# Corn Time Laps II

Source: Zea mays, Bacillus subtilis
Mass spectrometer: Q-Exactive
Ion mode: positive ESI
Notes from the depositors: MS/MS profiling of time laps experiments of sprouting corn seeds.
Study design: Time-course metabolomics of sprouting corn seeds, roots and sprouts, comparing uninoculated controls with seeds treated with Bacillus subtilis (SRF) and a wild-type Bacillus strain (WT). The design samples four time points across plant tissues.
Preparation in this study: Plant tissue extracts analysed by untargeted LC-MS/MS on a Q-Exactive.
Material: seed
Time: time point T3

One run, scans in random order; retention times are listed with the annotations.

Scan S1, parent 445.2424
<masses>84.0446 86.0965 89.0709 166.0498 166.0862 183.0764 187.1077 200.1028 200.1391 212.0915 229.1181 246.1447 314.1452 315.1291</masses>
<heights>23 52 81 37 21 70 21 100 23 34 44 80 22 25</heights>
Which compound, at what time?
Ion C18H33N6O7+, likely [M+H]+ of C18H32N6O7; structure open. Likely class: Polypeptides. Eluted at 0.8 min.
Peaks:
  315.1291 C12H19N4O6+
  314.1452 C12H20N5O5+
  246.1447 C10H20N3O4+
  200.1391 C9H18N3O2+
  200.1028 C8H14N3O3+
  187.1077 C8H15N2O3+
  183.0764 C8H11N2O3+
  166.0862 C9H12NO2+
  166.0498 C8H8NO3+
  89.0709 C3H9N2O+
  86.0965 C5H12N+
  84.0446 C4H6NO+

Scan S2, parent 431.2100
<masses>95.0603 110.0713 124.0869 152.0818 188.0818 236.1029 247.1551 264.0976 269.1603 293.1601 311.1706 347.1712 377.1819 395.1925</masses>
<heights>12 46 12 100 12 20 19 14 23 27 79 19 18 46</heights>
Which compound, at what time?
Ion C18H31N4O8+, likely [M+H]+ of C18H30N4O8; structure open. Likely class: Carboxylic acids and derivatives. Eluted at 0.7 min.
Structure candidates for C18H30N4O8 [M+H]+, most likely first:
  CC(C)CC(NC(=O)C(Cc1c[nH]cn1)NCC1(O)OC(CO)C(O)C1O)C(=O)O (in silico) 0.10
  CC(C)CC(NC(=O)C(Cc1cnc[nH]1)NC1OC(CO)C(O)C(O)C1O)C(=O)O 0.06
  other 0.84
Peaks:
  395.1925 C18H27N4O6+ loss of 2 H2O
  377.1819 C18H25N4O5+ loss of 3 H2O
  269.1603 C12H21N4O3+
  264.0976 C14H16O5+•
  236.1029 C11H14N3O3+
  188.0818 C10H10N3O+
  152.0818 C7H10N3O+
  124.0869 C6H10N3+
  110.0713 C5H8N3+
  95.0603 C5H7N2+

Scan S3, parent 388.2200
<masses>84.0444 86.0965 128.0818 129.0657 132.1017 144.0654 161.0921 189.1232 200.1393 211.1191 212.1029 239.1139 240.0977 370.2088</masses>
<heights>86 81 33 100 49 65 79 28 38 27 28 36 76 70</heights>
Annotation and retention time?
Ion C16H30N5O6+, likely [M+H]+ of C16H29N5O6; structure open. Eluted at 1.4 min.
Peaks:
  370.2088 C16H28N5O5+ loss of H2O
  240.0977 C10H14N3O4+
  239.1139 C10H15N4O3+
  212.1029 C9H14N3O3+
  211.1191 C9H15N4O2+
  200.1393 C9H18N3O2+
  189.1232 C8H17N2O3+
  161.0921 C6H13N2O3+
  144.0654 C6H10NO3+
  132.1017 C6H14NO2+
  129.0657 C5H9N2O2+
  128.0818 C5H10N3O+
  86.0965 C5H12N+
  84.0444 C4H6NO+

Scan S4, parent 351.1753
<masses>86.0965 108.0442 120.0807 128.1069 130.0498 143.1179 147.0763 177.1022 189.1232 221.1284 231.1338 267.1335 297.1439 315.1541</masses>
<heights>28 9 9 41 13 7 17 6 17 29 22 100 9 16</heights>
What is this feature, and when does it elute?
Ion C14H27N2O8+, likely [M+H]+ of C14H26N2O8; structure open. Likely class: Carboxylic acids and derivatives. Eluted at 0.7 min.
Peaks:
  315.1541 C14H23N2O6+ loss of 2 H2O
  297.1439 C14H21N2O5+ loss of 3 H2O
  267.1335 C13H19N2O4+ loss of CH8O4
  231.1338 C10H19N2O4+
  221.1284 C12H17N2O2+
  189.1232 C8H17N2O3+
  177.1022 C10H13N2O+
  147.0763 C5H11N2O3+
  143.1179 C7H15N2O+
  130.0498 C5H8NO3+
  128.1069 C7H14NO+
  120.0807 C8H10N+
  108.0442 C6H6NO+
  86.0965 C5H12N+

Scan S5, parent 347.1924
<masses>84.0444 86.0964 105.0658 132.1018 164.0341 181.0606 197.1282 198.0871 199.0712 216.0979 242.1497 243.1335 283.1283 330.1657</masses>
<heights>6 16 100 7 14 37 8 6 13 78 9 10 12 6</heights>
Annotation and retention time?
Ion C14H27N4O6+, likely [M+H]+ of C14H26N4O6; structure open. Likely class: Carboxylic acids and derivatives. Eluted at 0.7 min.
Peaks:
  330.1657 C14H24N3O6+ loss of NH3
  283.1283 C13H19N2O5+ loss of CH8N2O
  243.1335 C11H19N2O4+
  242.1497 C11H20N3O3+
  216.0979 C8H14N3O4+
  199.0712 C8H11N2O4+
  198.0871 C8H12N3O3+
  197.1282 C10H17N2O2+
  181.0606 C8H9N2O3+
  164.0341 C8H6NO3+
  132.1018 C6H14NO2+
  105.0658 C3H9N2O2+
  86.0964 C5H12N+
  84.0444 C4H6NO+

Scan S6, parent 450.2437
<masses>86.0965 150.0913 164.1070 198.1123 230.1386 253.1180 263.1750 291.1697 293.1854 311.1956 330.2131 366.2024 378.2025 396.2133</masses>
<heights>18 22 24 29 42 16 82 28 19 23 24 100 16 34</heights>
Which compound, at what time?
Ion C19H36N3O9+, likely [M+H]+ of C19H35N3O9; structure open. Likely class: Carboxylic acids and derivatives. Eluted at 0.6 min.
Peaks:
  396.2133 C19H30N3O6+ loss of 3 H2O
  378.2025 C19H28N3O5+ loss of H8O4
  366.2024 C18H28N3O5+ loss of CH8O4
  311.1956 C16H27N2O4+
  293.1854 C16H25N2O3+
  291.1697 C16H23N2O3+
  230.1386 C11H20NO4+
  198.1123 C10H16NO3+
  164.1070 C10H14NO+
  150.0913 C9H12NO+
  86.0965 C5H12N+

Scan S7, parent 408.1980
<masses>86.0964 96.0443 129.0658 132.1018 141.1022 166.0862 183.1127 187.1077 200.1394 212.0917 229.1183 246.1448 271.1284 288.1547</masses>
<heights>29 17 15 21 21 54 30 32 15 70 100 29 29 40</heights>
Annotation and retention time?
Ion C16H30N3O9+, likely [M+H]+ of C16H29N3O9; structure open. Eluted at 1.1 min.
Structure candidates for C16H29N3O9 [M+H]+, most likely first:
  CC(C)CC(NC(=O)C(N)CC(=O)NC1OC(CO)C(O)C(O)C1O)C(=O)O (in silico) 0.11
  CCC(C)C(NC(=O)C(N)CC(=O)NC1OC(CO)C(O)C(O)C1O)C(=O)O (in silico) 0.04
  other 0.85
Peaks:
  288.1547 C12H22N3O5+
  271.1284 C12H19N2O5+
  246.1448 C10H20N3O4+
  229.1183 C10H17N2O4+
  212.0917 C10H14NO4+
  200.1394 C9H18N3O2+
  187.1077 C8H15N2O3+
  183.1127 C9H15N2O2+
  166.0862 C9H12NO2+
  141.1022 C7H13N2O+
  132.1018 C6H14NO2+
  129.0658 C5H9N2O2+
  96.0443 C5H6NO+
  86.0964 C5H12N+

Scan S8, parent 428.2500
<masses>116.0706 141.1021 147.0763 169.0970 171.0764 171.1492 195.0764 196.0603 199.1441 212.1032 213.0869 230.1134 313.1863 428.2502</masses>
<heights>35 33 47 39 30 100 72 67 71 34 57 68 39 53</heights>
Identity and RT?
Ion C19H34N5O6+, likely [M+H]+ of C19H33N5O6; structure open. Eluted at 0.8 min.
Peaks:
  428.2502 precursor
  313.1863 C14H25N4O4+
  230.1134 C9H16N3O4+
  213.0869 C9H13N2O4+
  212.1032 C9H14N3O3+
  199.1441 C10H19N2O2+
  195.0764 C9H11N2O3+
  171.1492 C9H19N2O+
  171.0764 C7H11N2O3+
  169.0970 C8H13N2O2+
  147.0763 C5H11N2O3+
  141.1021 C7H13N2O+
  116.0706 C5H10NO2+

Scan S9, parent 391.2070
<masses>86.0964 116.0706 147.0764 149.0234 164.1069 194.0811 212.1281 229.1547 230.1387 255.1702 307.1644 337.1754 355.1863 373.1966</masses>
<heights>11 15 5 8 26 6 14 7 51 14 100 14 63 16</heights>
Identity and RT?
Ion C17H31N2O8+, likely [M+H]+ of C17H30N2O8; structure open. Likely class: Carboxylic acids and derivatives. Eluted at 1.0 min.
Structure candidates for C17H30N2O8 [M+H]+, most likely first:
  CC(C)CC(NCC(=O)C(O)C(O)C(O)CO)C(=O)N1CCCC1C(=O)O (in silico) 0.15
  other 0.85
Peaks:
  373.1966 C17H29N2O7+ loss of H2O
  355.1863 C17H27N2O6+ loss of 2 H2O
  337.1754 C17H25N2O5+ loss of 3 H2O
  307.1644 C16H23N2O4+ loss of CH8O4
  255.1702 C13H23N2O3+
  230.1387 C11H20NO4+
  229.1547 C11H21N2O3+
  212.1281 C11H18NO3+
  194.0811 C10H12NO3+
  164.1069 C10H14NO+
  149.0234 C8H5O3+
  147.0764 C5H11N2O3+
  116.0706 C5H10NO2+
  86.0964 C5H12N+

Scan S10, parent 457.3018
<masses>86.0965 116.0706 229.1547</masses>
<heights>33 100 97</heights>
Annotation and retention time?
Ion formula C22H41N4O6+; adduct and structure open. Likely class: Carboxylic acids and derivatives. Eluted at 1.1 min.
Peaks:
  229.1547 C11H21N2O3+
  116.0706 C5H10NO2+
  86.0965 C5H12N+

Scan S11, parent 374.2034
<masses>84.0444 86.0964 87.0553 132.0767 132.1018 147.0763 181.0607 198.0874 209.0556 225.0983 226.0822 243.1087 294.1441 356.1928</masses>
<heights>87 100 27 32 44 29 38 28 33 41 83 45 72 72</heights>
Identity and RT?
Ion C15H28N5O6+, likely [M+H]+ of C15H27N5O6; structure open. Likely class: Polypeptides. Eluted at 0.8 min.
Peaks:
  356.1928 C15H26N5O5+ loss of H2O
  294.1441 C14H20N3O4+ loss of CH8N2O2
  243.1087 C9H15N4O4+
  226.0822 C9H12N3O4+
  225.0983 C9H13N4O3+
  198.0874 C8H12N3O3+
  181.0607 C8H9N2O3+
  147.0763 C5H11N2O3+
  132.1018 C6H14NO2+
  132.0767 C4H10N3O2+
  87.0553 C3H7N2O+
  86.0964 C5H12N+
  84.0444 C4H6NO+

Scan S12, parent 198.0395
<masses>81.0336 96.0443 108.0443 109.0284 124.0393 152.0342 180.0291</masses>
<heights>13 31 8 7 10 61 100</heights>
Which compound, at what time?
Ion C8H8NO5+, likely [M+H]+ of C8H7NO5; structure open. Eluted at 0.9 min.
Structure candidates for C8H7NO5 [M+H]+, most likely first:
  TRIBOA, O=C1C(O)Oc2cc(O)ccc2N1O 0.20
  other 0.80
Peaks:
  180.0291 C8H6NO4+ loss of H2O
  152.0342 C7H6NO3+ loss of CH2O2
  124.0393 C6H6NO2+ loss of C2H2O3
  109.0284 C6H5O2+ loss of C2H3NO3
  108.0443 C6H6NO+ loss of C2H2O4
  96.0443 C5H6NO+
  81.0336 C5H5O+

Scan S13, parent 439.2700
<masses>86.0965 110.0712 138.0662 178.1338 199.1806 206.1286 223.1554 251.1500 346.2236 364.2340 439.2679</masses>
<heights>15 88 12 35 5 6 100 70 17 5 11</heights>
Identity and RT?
Ion C20H35N6O5+, likely [M+H]+ of C20H34N6O5; structure open. Likely class: Polypeptides. Eluted at 1.2 min.
Peaks:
  439.2679 precursor
  364.2340 C18H30N5O3+ loss of C2H5NO2
  346.2236 C18H28N5O2+ loss of C2H7NO3
  251.1500 C12H19N4O2+
  206.1286 C11H16N3O+
  199.1806 C11H23N2O+
  178.1338 C10H16N3+
  138.0662 C6H8N3O+
  110.0712 C5H8N3+
  86.0965 C5H12N+

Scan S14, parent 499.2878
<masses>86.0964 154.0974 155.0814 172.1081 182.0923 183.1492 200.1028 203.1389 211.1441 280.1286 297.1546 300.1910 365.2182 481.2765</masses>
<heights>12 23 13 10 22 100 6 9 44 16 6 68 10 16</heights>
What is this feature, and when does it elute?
Ion C22H39N6O7+, likely [M+H]+ of C22H38N6O7; structure open. Likely class: Polypeptides. Eluted at 1.4 min.
Structure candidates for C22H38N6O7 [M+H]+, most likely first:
  CC(C)CC(NC(=O)C1CCCN1C(=O)C(C)NC(=O)C(N)CCC(N)=O)C(=O)NC(C)C(=O)O (in silico) 0.11
  other 0.89
Peaks:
  481.2765 C22H37N6O6+ loss of H2O
  365.2182 C18H29N4O4+
  300.1910 C14H26N3O4+
  297.1546 C13H21N4O4+
  280.1286 C13H18N3O4+
  211.1441 C11H19N2O2+
  203.1389 C9H19N2O3+
  200.1028 C8H14N3O3+
  183.1492 C10H19N2O+
  182.0923 C8H12N3O2+
  172.1081 C7H14N3O2+
  155.0814 C7H11N2O2+
  154.0974 C7H12N3O+
  86.0964 C5H12N+

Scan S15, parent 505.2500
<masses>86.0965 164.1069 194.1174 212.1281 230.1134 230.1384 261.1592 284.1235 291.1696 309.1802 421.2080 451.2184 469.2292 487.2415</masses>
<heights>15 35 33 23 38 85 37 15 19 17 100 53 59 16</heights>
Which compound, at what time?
Ion C21H37N4O10+, likely [M+H]+ of C21H36N4O10; structure open. Eluted at 0.8 min.
Peaks:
  487.2415 C21H35N4O9+ loss of H2O
  469.2292 C21H33N4O8+ loss of 2 H2O
  451.2184 C21H31N4O7+ loss of 3 H2O
  309.1802 C16H25N2O4+
  291.1696 C16H23N2O3+
  284.1235 C12H18N3O5+
  261.1592 C15H21N2O2+
  230.1384 C11H20NO4+
  230.1134 C9H16N3O4+
  212.1281 C11H18NO3+
  194.1174 C11H16NO2+
  164.1069 C10H14NO+
  86.0965 C5H12N+

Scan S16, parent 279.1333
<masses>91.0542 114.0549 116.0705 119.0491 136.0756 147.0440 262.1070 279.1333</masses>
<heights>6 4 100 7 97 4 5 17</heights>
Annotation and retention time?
Ion formula C14H19N2O4+; adduct and structure open. Likely class: Carboxylic acids and derivatives. Possibly formed in the source. Eluted at 0.8 min.
Peaks:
  279.1333 precursor
  262.1070 C14H16NO4+ loss of NH3
  147.0440 C9H7O2+
  136.0756 C8H10NO+
  119.0491 C8H7O+
  116.0705 C5H10NO2+
  114.0549 C5H8NO2+
  91.0542 C7H7+

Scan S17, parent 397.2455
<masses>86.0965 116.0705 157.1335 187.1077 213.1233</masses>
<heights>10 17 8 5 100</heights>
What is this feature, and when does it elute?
Ion C19H33N4O5+, likely [M+H]+ of C19H32N4O5; structure open. Likely class: Polypeptides. Eluted at 1.5 min.
Structure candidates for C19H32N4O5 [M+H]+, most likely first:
  CCC(C)C(N)C(=O)NC(C)C(=O)N1CCCC1C(=O)N1CCCC1C(=O)O (in silico) 0.06
  CC(C)CC(N)C(=O)NC(C)C(=O)N1CCCC1C(=O)N1CCCC1C(=O)O (in silico) 0.06
  other 0.88
Peaks:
  213.1233 C10H17N2O3+
  187.1077 C8H15N2O3+
  157.1335 C8H17N2O+
  116.0705 C5H10NO2+
  86.0965 C5H12N+

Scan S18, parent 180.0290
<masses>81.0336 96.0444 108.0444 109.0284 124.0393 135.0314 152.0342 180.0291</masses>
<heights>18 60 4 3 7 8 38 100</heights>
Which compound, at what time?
Ion formula C8H6NO4+; adduct and structure open. Eluted at 1.0 min.
Structure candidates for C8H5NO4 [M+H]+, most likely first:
  7-hydroxy-4H-1,4-benzoxazine-2,3-dione, O=c1[nH]c2ccc(O)cc2oc1=O 0.28
  other 0.72
Peaks:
  180.0291 precursor
  152.0342 C7H6NO3+ loss of CO
  135.0314 C7H5NO2+•
  124.0393 C6H6NO2+ loss of C2O2
  109.0284 C6H5O2+ loss of C2HNO2
  108.0444 C6H6NO+ loss of C2O3
  96.0444 C5H6NO+ loss of C3O3
  81.0336 C5H5O+ loss of C3HNO3

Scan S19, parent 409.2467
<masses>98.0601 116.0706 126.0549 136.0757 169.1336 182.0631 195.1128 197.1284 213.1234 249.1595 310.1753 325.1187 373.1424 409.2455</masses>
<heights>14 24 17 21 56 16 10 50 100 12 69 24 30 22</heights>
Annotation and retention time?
Ion C20H33N4O5+, likely [M+H]+ of C20H32N4O5; structure open. Likely class: Polypeptides. Eluted at 1.0 min.
Structure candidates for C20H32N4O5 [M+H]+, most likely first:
  CC(C)C(N)C(=O)N1CCCC1C(=O)N1CCCC1C(=O)N1CCCC1C(=O)O (in silico) 0.22
  other 0.78
Peaks:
  409.2455 precursor
  310.1753 C15H24N3O4+ loss of C5H9NO
  249.1595 C14H21N2O2+
  213.1234 C10H17N2O3+
  197.1284 C10H17N2O2+
  195.1128 C10H15N2O2+
  169.1336 C9H17N2O+
  136.0757 C8H10NO+
  126.0549 C6H8NO2+
  116.0706 C5H10NO2+
  98.0601 C5H8NO+

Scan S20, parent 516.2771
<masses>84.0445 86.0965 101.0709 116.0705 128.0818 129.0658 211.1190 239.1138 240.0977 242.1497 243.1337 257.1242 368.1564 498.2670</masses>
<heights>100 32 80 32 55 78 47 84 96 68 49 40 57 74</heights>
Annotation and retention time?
Ion C21H38N7O8+, likely [M+H]+ of C21H37N7O8; structure open. Likely class: Polypeptides. Eluted at 1.0 min.
Structure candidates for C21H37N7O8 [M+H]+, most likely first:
  CC(C)CC(NC(=O)C(CCC(N)=O)NC(=O)C(CCC(N)=O)NC(=O)C(N)CCC(N)=O)C(=O)O (in silico) 0.07
  CCC(C)C(NC(=O)C(CCC(N)=O)NC(=O)C(CCC(N)=O)NC(=O)C(N)CCC(N)=O)C(=O)O (in silico) 0.05
  other 0.88
Peaks:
  498.2670 C21H36N7O7+ loss of H2O
  368.1564 C15H22N5O6+
  242.1497 C11H20N3O3+
  129.0658 C5H9N2O2+
  128.0818 C5H10N3O+
  116.0705 C5H10NO2+
  101.0709 C4H9N2O+
  86.0965 C5H12N+
  84.0445 C4H6NO+
